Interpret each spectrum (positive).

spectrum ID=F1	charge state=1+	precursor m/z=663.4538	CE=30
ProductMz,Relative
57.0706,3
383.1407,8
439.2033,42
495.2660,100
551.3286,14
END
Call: No annotation. Elutes at 1.5 min.

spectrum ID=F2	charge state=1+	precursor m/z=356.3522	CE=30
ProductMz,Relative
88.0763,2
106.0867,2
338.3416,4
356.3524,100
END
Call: Ion formula C22H46NO2+; adduct and structure open. (p = 1.00). Elutes at 1.6 min.
Chance of each structure: 24% n-oleyldiethanolamine, CCCCCCCCC=CCCCCCCCCN(CCO)CCO as [M+H]+ | 19% 16-cyclohexylhexadecanoic acid, O=C(O)CCCCCCCCCCCCCCCC1CCCCC1 as [M+NH4]+ | 57% something else
Peak assignments: 356.3524 C22H46NO2+ precursor | 338.3416 C22H44NO+ (loss of H2O) | 106.0867 C4H12NO2+ | 88.0763 C4H10NO+

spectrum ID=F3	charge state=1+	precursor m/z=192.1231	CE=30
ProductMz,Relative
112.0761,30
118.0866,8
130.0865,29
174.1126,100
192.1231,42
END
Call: Likely formula C8H17NO4 ([M+H]+, ion C8H18NO4+). (p = 0.78). Elutes at 1.6 min.
Peak assignments: 192.1231 C8H18NO4+ precursor | 174.1126 C8H16NO3+ (loss of H2O) | 130.0865 C6H12NO2+ (loss of C2H6O2) | 118.0866 C5H12NO2+ (loss of C3H6O2) | 112.0761 C6H10NO+ (loss of C2H8O3)

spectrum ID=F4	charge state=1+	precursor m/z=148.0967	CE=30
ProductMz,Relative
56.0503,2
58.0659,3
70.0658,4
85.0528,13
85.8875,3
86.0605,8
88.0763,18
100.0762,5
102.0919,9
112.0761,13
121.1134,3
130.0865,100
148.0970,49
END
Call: Level 3: related to the [M+H]+ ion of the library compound, OCCCNCC(O)CO, with -H2 (-2.0157 Da). Likely C6H13NO3, observed as [M+H]+. Suggests two fewer hydrogens (one more ring or double bond). Treat the relationship as a lead only. Elutes at 1.8 min.
Peak assignments: 148.0970 C6H14NO3+ precursor | 130.0865 C6H12NO2+ (loss of H2O) | 112.0761 C6H10NO+ (loss of 2 H2O) | 102.0919 C5H12NO+ (loss of CH2O2) | 100.0762 C5H10NO+ (loss of CH4O2) | 88.0763 C4H10NO+ (loss of C2H4O2) | 86.0605 C4H8NO+ (loss of C2H6O2) | 70.0658 C4H8N+ (loss of C2H6O3) | 58.0659 C3H8N+ (loss of C3H6O3) | 56.0503 C3H6N+ (loss of C3H8O3)

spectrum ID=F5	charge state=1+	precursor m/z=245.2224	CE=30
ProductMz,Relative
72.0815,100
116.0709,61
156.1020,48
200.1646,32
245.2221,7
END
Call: Ion formula C13H29N2O2+; adduct and structure open. (p = 0.91). Elutes at 1.8 min.
Peak assignments: 245.2221 C13H29N2O2+ precursor | 200.1646 C11H22NO2+ (loss of C2H7N) | 116.0709 C5H10NO2+ | 72.0815 C4H10N+

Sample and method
Organism: Mus musculus
Acquired on: Thermo Q Exactive HF-X Orbitrap
Study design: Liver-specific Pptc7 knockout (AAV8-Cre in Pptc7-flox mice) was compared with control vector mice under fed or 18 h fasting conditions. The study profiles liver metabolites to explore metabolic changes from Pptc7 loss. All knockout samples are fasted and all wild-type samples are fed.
Run details: extract: acetonitrile/methanol/water 4/4/2; treatment: fed (control); material: Liver; method: HILIC positive mode; genotype: wild type
Title: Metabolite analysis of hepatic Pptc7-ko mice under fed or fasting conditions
